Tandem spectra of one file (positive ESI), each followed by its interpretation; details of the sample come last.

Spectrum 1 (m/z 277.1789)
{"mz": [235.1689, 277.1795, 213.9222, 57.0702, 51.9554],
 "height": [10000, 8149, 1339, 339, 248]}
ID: Composition C17H25O3+; not identified further. RT 1.0 min.
Ranked candidates for C17H24O3 [M+H]+: (2,6-ditert-butyl-4-formylphenyl) acetate, CC(=O)Oc1c(C(C)(C)C)cc(C=O)cc1C(C)(C)C 0.14; none of these 0.86
Annotated peaks: 277.1795: C17H25O3+ (precursor); 235.1689: C15H23O2+ loss of C2H2O

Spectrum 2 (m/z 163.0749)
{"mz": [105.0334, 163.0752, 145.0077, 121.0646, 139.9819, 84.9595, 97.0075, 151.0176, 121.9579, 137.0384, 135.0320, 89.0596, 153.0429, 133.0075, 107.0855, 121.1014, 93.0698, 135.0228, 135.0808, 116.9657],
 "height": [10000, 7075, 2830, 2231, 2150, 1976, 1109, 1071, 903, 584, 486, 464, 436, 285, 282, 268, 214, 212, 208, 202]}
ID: Composition C10H11O2+; not identified further. RT 0.6 min.
Ranked candidates: Benzoylacetone, CC(=O)CC(=O)c1ccccc1 as [M+H]+ 0.30; 2-hydroxypropyl benzoate, CC(O)COC(=O)c1ccccc1 as [M+H-H2O]+ 0.04; none of these 0.66
Annotated peaks: 163.0752: C10H11O2+ (precursor); 121.0646: C8H9O+ loss of C2H2O; 105.0334: C7H5O+ loss of C3H6O

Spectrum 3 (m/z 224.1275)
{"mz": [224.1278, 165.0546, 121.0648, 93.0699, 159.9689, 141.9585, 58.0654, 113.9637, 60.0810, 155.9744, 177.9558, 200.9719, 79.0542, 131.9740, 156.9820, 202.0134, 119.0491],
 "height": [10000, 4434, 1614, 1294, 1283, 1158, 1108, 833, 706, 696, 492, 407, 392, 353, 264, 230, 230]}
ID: Composition C12H18NO3+; not identified further. RT 0.6 min.
Annotated peaks: 224.1278: C12H18NO3+ (precursor); 165.0546: C9H9O3+ loss of C3H9N; 121.0648: C8H9O+; 119.0491: C8H7O+; 93.0699: C7H9+; 79.0542: C6H7+; 60.0810: C3H10N+; 58.0654: C3H8N+

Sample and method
Mass spectrometer: Q Exactive
Method: LC-MS/MS, Q Exactive, DDA
Run type: blank
Project: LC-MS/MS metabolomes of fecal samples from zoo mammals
